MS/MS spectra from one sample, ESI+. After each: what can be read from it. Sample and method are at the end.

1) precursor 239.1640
strong (>30%): 81.0705 [C6H9+] 95.0860 [C7H11+] 105.0339 [C7H5O+] 107.0859 [C8H11+] 109.1016 [C8H13+] 119.0858 [C9H11+] 121.1014 123.0807 133.1013 161.1326 [C12H17+ (C2H6O3 lost)] 163.0755 175.1482 [C13H19+ (CH2O2 + H2O lost)] 193.1589 [C13H21O+ (CH2O2 lost)] 203.1432 [C14H19O+ (2 H2O lost)] 221.1536 [C14H21O2+ (H2O lost)] 239.1642 [C14H23O3+ (precursor)]
medium (5-30%): 93.0704 [C7H9+] 95.0497 [C6H7O+] 105.0703 [C8H9+] 109.0651 [C7H9O+] 113.0600 [C6H9O2+] 135.1169 [C10H15+] 145.1012 [C11H13+ (C3H10O3 lost)] 147.1169 [C11H15+ (C3H8O3 lost)] 161.0960 [C11H13O+ (C3H10O2 lost)] 163.1120 [C11H15O+ (C3H8O2 lost)] 179.1069 [C11H15O2+ (C3H8O lost)] 221.1190
Best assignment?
Composition C14H23O3+; not identified further. Confidence 0.99. RT = 7.7 min

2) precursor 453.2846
strong (>30%): 107.0859 [C8H11+] 125.0600 [C7H9O2+] 147.1169 [C11H15+] 417.2640 [C25H37O5+ (2 H2O lost)] 435.2745 [C25H39O6+ (H2O lost)]
medium (5-30%): 81.0705 [C6H9+] 85.0290 [C4H5O2+] 93.0705 [C7H9+] 95.0496 [C6H7O+] 95.0860 [C7H11+] 109.0652 [C7H9O+] 109.1015 [C8H13+] 119.0859 [C9H11+] 121.1016 123.1172 [C9H15+] 133.1012 135.0807 135.1169 [C10H15+] 145.1013 [C11H13+] 149.1323 [C11H17+] 151.1117 [C10H15O+] 159.1169 [C12H15+] 173.1325 [C13H17+] 231.1380 [C15H19O2+] 251.1644 [C15H23O3+] 301.2160 [C20H29O2+] 381.2426 [C25H33O3+ (H8O4 lost)] 399.2530 [C25H35O4+ (3 H2O lost)]
Annotation?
Composition C25H41O7+; not identified further. Confidence 0.96. RT = 7.8 min

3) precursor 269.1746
strong (>30%): 81.0705 [C6H9+] 93.0704 [C7H9+] 95.0860 [C7H11+] 105.0702 [C8H9+] 107.0859 [C8H11+] 109.1016 [C8H13+] 119.0858 [C9H11+] 121.1014 123.0806 123.1170 [C9H15+] 131.0858 [C10H11+] 133.1013 135.1169 [C10H15+] 137.0963 [C9H13O+] 145.1013 [C11H13+] 147.1169 [C11H15+] 149.0962 [C10H13O+] 173.1326 [C13H17+ (C2H8O4 lost)] 187.1478 [C14H19+ (CH6O4 lost)] 233.1535 [C15H21O2+ (2 H2O lost)] 251.1644 [C15H23O3+ (H2O lost)] 251.2009 269.1745 [C15H25O4+ (precursor)]
medium (5-30%): 85.0654 [C5H9O+] 97.0653 [C6H9O+] 99.0445 [C5H7O2+] 111.0809 [C7H11O+] 125.0964 [C8H13O+]
What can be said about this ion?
Composition C15H25O4+; not identified further. Confidence 0.99. RT = 7.9 min

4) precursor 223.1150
strong (>30%): 163.0576 [C10H11S+ (C3H8O lost)] 172.1246 [C13H16+•] 177.0733 [C11H13S+ (C2H6O lost)] 223.1147 [C13H19OS+ (precursor)]
medium (5-30%): 107.0858 [C8H11+] 119.0857 [C9H11+] 151.0576 [C9H11S+ (C4H8O lost)] 157.1013 [C12H13+ (CH6OS lost)] 162.0498 165.0911 176.0654 [C11H12S+•] 205.1044 [C13H17S+ (H2O lost)] 205.1583
weak (<5%): 81.0705 93.0704 95.0860 [C7H11+] 99.0445 105.0702 109.1015 121.1014 135.1168 145.1012 148.0340 149.0234 149.0961 163.1115 177.1267 205.1223
What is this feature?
Composition C13H19OS+; not identified further. Confidence 0.97. RT = 7.9 min

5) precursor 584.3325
strong (>30%): 192.1132 [C10H14N3O+] 566.3226 [C32H44N3O6+ (H2O lost)] 584.3336 [C32H46N3O7+ (precursor)]
medium (5-30%): 84.0563 [C3H6N3+] 95.0496 [C6H7O+] 99.0447 [C5H7O2+] 133.1013 165.0909 [C10H13O2+] 177.0912 [C11H13O2+] 189.1270 [C13H17O+] 357.2061 [C22H29O4+] 530.3000 [C29H42N2O7+•] 548.3120 [C32H42N3O5+ (2 H2O lost)]
weak (<5%): 95.0860 [C7H11+] 105.0701 [C8H9+] 106.0655 [C7H8N+] 119.0857 [C9H11+] 122.0718 [C6H8N3+] 132.0810 [C9H10N+] 135.0804 148.0869 [C8H10N3+] 198.1028 [C12H12N3+] 203.1064 [C13H15O2+] 207.1379 [C13H19O2+] 217.1584 [C15H21O+] 241.1579 243.1375 328.2022 [C19H26N3O2+]
What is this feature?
Composition C32H46N3O7+; not identified further. Confidence 0.93. RT = 7.9 min.
Ranked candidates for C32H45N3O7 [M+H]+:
  CCNC(CCC1=CCNC(N)=C1)COc1cc(C2CC(O)CC(CCc3ccc(O)c(OC)c3)O2)cc(OC)c1O: 0.10
  not listed: 0.90

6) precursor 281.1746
strong (>30%): 95.0860 [C7H11+] 107.0859 [C8H11+] 119.0857 [C9H11+] 149.0599 [C9H9O2+] 245.1537 [C16H21O2+ (2 H2O lost)] 263.1645 [C16H23O3+ (H2O lost)] 281.1737 [C16H25O4+ (precursor)]
medium (5-30%): 81.0705 [C6H9+] 93.0703 [C7H9+] 99.0446 [C5H7O2+] 109.0652 [C7H9O+] 109.1016 [C8H13+] 121.0649 [C8H9O+] 121.1014 123.0807 133.1012 135.1171 [C10H15+] 137.0963 [C9H13O+] 147.1167 [C11H15+] 149.0963 [C10H13O+] 151.1118 [C10H15O+] 165.0911 [C10H13O2+] 203.1435 [C14H19O+ (C2H6O3 lost)] 205.1587 [C14H21O+ (C2H4O3 lost)] 217.1579 221.1534 [C14H21O2+ (C2H4O2 lost)] 235.1691 [C15H23O2+ (CH2O2 lost)] 263.2007
Identity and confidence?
Composition C16H25O4+; not identified further. Confidence 1.00. RT = 7.9 min

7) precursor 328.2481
strong (>30%): 95.0860 [C7H11+] 140.1070 [C8H14NO+] 158.1175 [C8H16NO2+] 176.1281 [C8H18NO3+] 328.2481 [C18H34NO4+ (precursor)]
medium (5-30%): 81.0705 [C6H9+] 93.0704 [C7H9+] 98.0603 [C5H8NO+] 98.0969 [C6H12N+] 99.0809 [C6H11O+] 107.0860 [C8H11+] 112.1123 [C7H14N+] 123.0806 135.1170 [C10H15+] 141.0910 [C8H13O2+] 293.1736 311.2213
weak (<5%): 79.0550 [C6H7+] 84.0449 [C4H6NO+] 97.0653 [C6H9O+] 99.0443 [C5H7O2+] 109.0649 [C7H9O+] 109.1015 [C8H13+] 116.1073 [C6H14NO+] 119.0855 [C9H11+] 125.0598 [C7H9O2+] 275.1638 275.1998
Identity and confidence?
Composition C18H34NO4+; not identified further. Confidence 1.00. RT = 8.0 min

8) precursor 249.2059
strong (>30%): 115.1121 [C7H15O+] 117.0913 [C6H13O2+] 173.1537 [C10H21O2+ (C3H8O2 lost)] 231.1382
medium (5-30%): 81.0705 [C6H9+] 93.0704 [C7H9+] 95.0862 [C7H11+] 97.1017 [C7H13+] 105.0702 [C8H9+] 107.0859 [C8H11+] 109.1016 [C8H13+] 119.0859 [C9H11+] 121.1015 133.1013 145.1013 147.0804 147.1169 [C11H15+] 161.0962 161.1325 [C12H17+ (CH12O4 lost)] 175.0755 175.1117 185.1326 189.0910 189.1274 189.1636 203.1430 231.1028 231.1741
Which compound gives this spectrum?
Likely formula C13H28O4 ([M+H]+, ion C13H29O4+). Likely class: Organooxygen compounds. Confidence 0.97. RT = 8.0 min

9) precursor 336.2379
strong (>30%): 111.1172 [C8H15+] 129.1276 [C8H17O+] 215.1642 [C12H23O3+]
medium (5-30%): 81.0706 [C6H9+] 93.0704 [C7H9+] 95.0861 [C7H11+] 99.0444 [C5H7O2+] 107.0859 [C8H11+] 109.1016 [C8H13+]
weak (<5%): 83.0496 83.0862 85.0657 [C5H9O+] 95.0496 [C6H7O+] 97.0654 101.0604 109.0652 [C7H9O+] 111.0809 [C7H11O+] 113.0604 [C6H9O2+] 119.0860 121.1017 123.0808 125.0964 [C8H13O+] 137.0965 151.1122 159.1170 169.1222 179.1068 187.1120
Annotation?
Likely formula C16H30O6 ([M+NH4]+, ion C16H34NO6+). Confidence 0.98. RT = 8.2 min

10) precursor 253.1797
strong (>30%): 81.0705 [C6H9+] 93.0703 [C7H9+] 95.0496 [C6H7O+] 95.0860 [C7H11+] 107.0859 [C8H11+] 109.1015 [C8H13+] 119.0858 [C9H11+] 121.1013 133.1013 189.1639 [C14H21+ (CH2O2 + H2O lost)] 235.1692 [C15H23O2+ (H2O lost)] 253.1801 [C15H25O3+ (precursor)]
medium (5-30%): 79.0549 [C6H7+] 97.0653 [C6H9O+] 99.0445 [C5H7O2+] 105.0703 [C8H9+] 109.0651 [C7H9O+] 123.0806 135.1168 [C10H15+] 137.0963 [C9H13O+] 147.1168 [C11H15+] 149.1325 [C11H17+] 159.1169 [C12H15+ (C3H10O3 lost)] 175.1482 [C13H19+ (C2H6O3 lost)] 177.1274 [C12H17O+ (C3H8O2 lost)] 199.1479 [C15H19+ (3 H2O lost)] 217.1585 [C15H21O+ (2 H2O lost)] 235.1335
What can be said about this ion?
Likely formula C15H24O3 ([M+H]+, ion C15H25O3+). Confidence 0.77. RT = 8.2 min

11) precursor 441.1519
strong (>30%): 119.0494 [C8H7O+] 305.0995 [C14H18NaO6+] 441.1517 [C22H26NaO8+ (precursor)]
weak (<5%): 83.0497 91.0547 [C7H7+] 93.0705 109.0651 129.0549 [C6H9O3+] 137.0598 [C8H9O2+] 169.0471 265.1078 283.1179
What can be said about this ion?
Likely formula C22H26O8 ([M+Na]+, ion C22H26NaO8+). Likely class: Benzene and substituted derivatives. Confidence 0.95. RT = 8.2 min

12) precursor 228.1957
strong (>30%): 81.0705 [C6H9+] 83.0862 [C6H11+] 95.0860 [C7H11+] 109.1015 [C8H13+] 175.1482 [C13H19+ (2 H2O + NH3 lost)]
medium (5-30%): 79.0549 [C6H7+] 91.0547 [C7H7+] 93.0704 [C7H9+] 97.0653 [C6H9O+] 97.1017 [C7H13+] 105.0703 [C8H9+] 107.0859 [C8H11+] 111.0808 [C7H11O+] 119.0858 [C9H11+] 121.1015 123.0806 123.1169 [C9H15+] 133.1013 135.1169 [C10H15+ (C3H11NO2 lost)] 137.0962 147.1169 [C11H15+ (C2H11NO2 lost)] 149.1327 [C11H17+ (C2H9NO2 lost)] 151.1120 [C10H15O+ (C3H11NO lost)] 151.1483 [C11H19+ (C2H7NO2 lost)] 193.1587 [C13H21O+ (H2O + NH3 lost)] 210.1854 [C13H24NO+ (H2O lost)] 211.1694 [C13H23O2+ (NH3 lost)] 228.1964 [C13H26NO2+ (precursor)]
Identity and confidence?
Composition C13H26NO2+; not identified further. Likely class: Fatty Acyls. Confidence 1.00. RT = 8.2 min

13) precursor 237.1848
strong (>30%): 109.1016 [C8H13+] 159.1169 [C12H15+ (C3H10O2 lost)] 179.1067 [C11H15O2+ (C4H10 lost)] 195.1381 [C12H19O2+ (C3H6 lost)]
medium (5-30%): 81.0705 [C6H9+] 83.0498 [C5H7O+] 83.0862 [C6H11+] 93.0704 [C7H9+] 95.0860 [C7H11+] 105.0703 [C8H9+] 107.0860 [C8H11+] 111.0444 [C6H7O2+] 119.0858 [C9H11+] 121.1015 133.1013 135.0806 137.0962 [C9H13O+] 145.1012 149.1326 [C11H17+ (C4H8O2 lost)] 161.0962 161.1325 [C12H17+ (C3H8O2 lost)] 173.1326 [C13H17+ (C2H8O2 lost)] 177.1274 [C12H17O+ (C3H8O lost)] 191.1433 [C13H19O+ (C2H6O lost)] 201.1638 [C15H21+ (2 H2O lost)] 219.1383 219.1739 [C15H23O+ (H2O lost)] 237.1842 [C15H25O2+ (precursor)]
What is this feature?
Composition C15H25O2+; not identified further. Confidence 1.00. RT = 8.3 min

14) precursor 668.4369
strong (>30%): 668.4373 [C36H62NO10+ (precursor)]
medium (5-30%): 85.0655 [C5H9O+] 88.0399 [C3H6NO2+] 93.0703 [C7H9+] 95.0861 [C7H11+] 107.0859 [C8H11+] 111.0807 [C7H11O+] 119.0859 [C9H11+] 121.1015 137.0963 [C9H13O+] 155.1065 [C9H15O2+] 175.1475 280.1909 [C16H26NO3+] 298.2014 [C16H28NO4+] 650.4274 [C36H60NO9+ (H2O lost)]
weak (<5%): 81.0704 [C6H9+] 91.0547 [C7H7+] 105.0701 [C8H9+] 109.1015 [C8H13+] 133.1014 135.0811 135.1170 [C10H15+] 145.1013 [C11H13+] 147.1174 [C11H15+] 149.0961 [C10H13O+] 159.1177 [C12H15+] 161.0965 [C11H13O+] 632.4175 [C36H58NO8+ (2 H2O lost)]
Which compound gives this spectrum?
Composition C36H62NO10+; not identified further. Confidence 0.99. RT = 8.3 min

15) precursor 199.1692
strong (>30%): 81.0705 [C6H9+] 93.0704 [C7H9+] 95.0860 [C7H11+] 107.0859 [C8H11+ (C4H12O2 lost)] 121.1015 123.1171 [C9H15+ (C3H8O2 lost)] 163.1482 [C12H19+ (2 H2O lost)]
medium (5-30%): 79.0549 [C6H7+] 83.0861 [C6H11+] 85.0654 [C5H9O+] 91.0547 [C7H7+] 97.0653 [C6H9O+] 97.1018 [C7H13+] 99.0809 [C6H11O+] 109.1016 [C8H13+ (C4H10O2 lost)] 111.0808 [C7H11O+ (C5H12O lost)] 125.0963 [C8H13O+ (C4H10O lost)] 135.0806 135.1169 [C10H15+ (C2H8O2 lost)] 139.0757 139.1118 [C9H15O+ (C3H8O lost)] 153.0910 158.1543 163.1122 181.0864 181.1225 181.1584 [C12H21O+ (H2O lost)] 199.1693 [C12H23O2+ (precursor)]
What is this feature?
Likely formula C12H22O2 ([M+H]+, ion C12H23O2+). Confidence 0.82. RT = 8.3 min

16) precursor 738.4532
strong (>30%): 720.4440 [C40H56F2N7O3+ (H2O lost)] 738.4553 [C40H58F2N7O4+ (precursor)]
medium (5-30%): 80.0503 121.0653 122.0718 180.1132 [C9H14N3O+] 198.1242 [C9H16N3O2+]
weak (<5%): 109.1026 120.0820 133.1016 138.0924 226.1199 244.1293 312.9286 702.4395
Which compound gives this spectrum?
Formula C40H57F2N7O4 ([M+H]+), rings plus double bonds: 15. No structure assigned. RT = 8.4 min

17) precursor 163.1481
strong (>30%): 93.0705 [C7H9+ (C5H10 lost)] 105.0339 107.0860 [C8H11+ (C4H8 lost)] 121.1015 163.1482 [C12H19+ (precursor)]
medium (5-30%): 79.0549 [C6H7+ (C6H12 lost)] 81.0705 [C6H9+ (C6H10 lost)] 83.0860 [C6H11+ (C6H8 lost)] 91.0547 [C7H7+ (C5H12 lost)] 95.0496 95.0861 [C7H11+ (C5H8 lost)] 105.0703 [C8H9+ (C4H10 lost)] 107.0495 117.0704 119.0859 [C9H11+ (C3H8 lost)] 121.0651 133.0285 135.0442 135.0805 135.1168 [C10H15+ (C2H4 lost)] 139.9824 140.0302 145.0647 145.1014 146.0475
weak (<5%): 115.0540 116.9664 130.0779
What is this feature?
Composition C12H19+; not identified further. Confidence 1.00. RT = 8.4 min

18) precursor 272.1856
strong (>30%): 195.1381 [C12H19O2+ (C2H7NO2 lost)] 255.1591 [C14H23O4+ (NH3 lost)]
medium (5-30%): 81.0706 [C6H9+] 95.0861 [C7H11+] 107.0858 [C8H11+] 109.1016 [C8H13+] 139.0755 [C8H11O2+] 149.1324 [C11H17+] 151.1482 [C11H19+] 191.1430 [C13H19O+ (CH7NO3 lost)] 209.1529 237.1489 [C14H21O3+ (H2O + NH3 lost)] 237.1849 254.1832
weak (<5%): 93.0705 97.0655 111.0807 [C7H11O+] 119.0858 [C9H11+] 121.1013 125.0964 [C8H13O+] 135.0807 135.1170 [C10H15+] 137.0963 [C9H13O+] 153.0914 167.1431 [C11H19O+] 181.0859 193.1591 [C13H21O+ (CH5NO3 lost)] 236.1730
Identity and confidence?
Composition C14H26NO4+; not identified further. Confidence 1.00. RT = 8.4 min

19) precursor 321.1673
strong (>30%): 219.1357 [C12H20NaO2+] 321.1677 [C16H26NaO5+ (precursor)]
medium (5-30%): 81.0704 [C6H9+] 93.0705 [C7H9+] 95.0863 [C7H11+] 99.0444 [C5H7O2+] 107.0858 [C8H11+] 109.1018 [C8H13+] 119.0858 [C9H11+] 121.1014 123.0806 125.0211 [C4H6NaO3+] 257.1061 275.1179 279.0955 303.1961
weak (<5%): 85.0654 [C5H9O+] 97.0655 [C6H9O+] 105.0703 [C8H9+] 109.0651 [C7H9O+] 111.0807 [C7H11O+] 125.0967 [C8H13O+] 133.1011 135.0806 151.0753 [C9H11O2+] 159.1170 [C12H15+] 285.1851 303.1590
Which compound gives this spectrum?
Likely formula C16H26O5 ([M+Na]+, ion C16H26NaO5+). Confidence 0.97. RT = 8.4 min

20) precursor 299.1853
strong (>30%): 81.0705 [C6H9+] 95.0860 [C7H11+] 137.1326 [C10H17+] 161.1326 [C12H17+] 179.1431 [C12H19O+]
medium (5-30%): 79.0549 [C6H7+] 83.0499 [C5H7O+] 91.0548 [C7H7+] 93.0704 [C7H9+] 95.0495 [C6H7O+] 97.0653 [C6H9O+] 97.1017 [C7H13+] 99.0810 [C6H11O+] 101.0602 [C5H9O2+] 105.0703 [C8H9+] 107.0858 [C8H11+] 109.1016 [C8H13+] 111.0444 [C6H7O2+] 111.0808 [C7H11O+] 119.0858 [C9H11+] 121.1015 123.0808 133.1013 135.1169 [C10H15+] 151.1484 [C11H19+] 197.1537 [C12H21O2+] 215.1642 [C12H23O3+ (C4H4O2 lost)] 263.1642 [C16H23O3+ (2 H2O lost)]
Which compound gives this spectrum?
Composition C16H27O5+; not identified further. Confidence 0.99. RT = 8.5 min

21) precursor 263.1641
strong (>30%): 263.1635 [C16H23O3+ (precursor)]
medium (5-30%): 81.0705 [C6H9+] 93.0705 [C7H9+] 95.0497 [C6H7O+] 95.0860 [C7H11+] 99.0446 [C5H7O2+] 105.0701 [C8H9+] 107.0860 [C8H11+] 109.1016 [C8H13+] 119.0858 [C9H11+] 121.1014 123.0809 133.1013 145.1012 [C11H13+] 147.1168 [C11H15+] 151.1121 [C10H15O+] 153.0909 [C9H13O2+] 163.1120 [C11H15O+] 165.0913 [C10H13O2+ (C6H10O lost)] 165.1270 [C11H17O+ (C5H6O2 lost)] 191.1067 [C12H15O2+ (C4H8O lost)] 203.1069 [C13H15O2+ (C3H8O lost)] 203.1430 [C14H19O+ (C2H4O2 lost)] 205.1224 [C13H17O2+ (C3H6O lost)] 207.1014 [C12H15O3+ (C4H8 lost)] 221.1535 [C14H21O2+ (C2H2O lost)] 245.1170 245.1534 [C16H21O2+ (H2O lost)]
What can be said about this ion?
Composition C16H23O3+; not identified further. Confidence 1.00. RT = 8.5 min

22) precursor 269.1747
strong (>30%): 111.0444 [C6H7O2+]
medium (5-30%): 81.0705 [C6H9+] 83.0498 [C5H7O+] 93.0704 [C7H9+] 95.0860 [C7H11+] 105.0702 [C8H9+] 107.0859 [C8H11+] 109.1016 [C8H13+] 115.0393 [C5H7O3+] 119.0858 [C9H11+] 121.1014 131.0857 [C10H11+] 133.1013 135.1170 [C10H15+] 143.0704 [C7H11O3+] 145.1013 [C11H13+] 147.1169 [C11H15+] 157.1013 [C12H13+] 159.1170 [C12H15+] 173.1325 [C13H17+ (C2H8O4 lost)] 183.1169 [C14H15+ (CH10O4 lost)] 201.1274 [C14H17O+ (CH8O3 lost)] 219.1380 [C14H19O2+ (CH6O2 lost)] 233.1538 [C15H21O2+ (2 H2O lost)] 233.1889 251.1641 [C15H23O3+ (H2O lost)] 251.2003 269.1727 [C15H25O4+ (precursor)]
What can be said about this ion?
Likely formula C15H24O4 ([M+H]+, ion C15H25O4+). Confidence 0.73. RT = 8.5 min

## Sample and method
Organism listed for the study: Lingulodinium
Instrument: Q Exactive
Study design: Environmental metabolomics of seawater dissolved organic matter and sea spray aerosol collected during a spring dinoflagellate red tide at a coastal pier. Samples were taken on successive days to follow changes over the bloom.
Setting: coastal pier, red tide bloom
Method: positive mode
Material: sea spray aerosol (PPL extracted)
Dataset: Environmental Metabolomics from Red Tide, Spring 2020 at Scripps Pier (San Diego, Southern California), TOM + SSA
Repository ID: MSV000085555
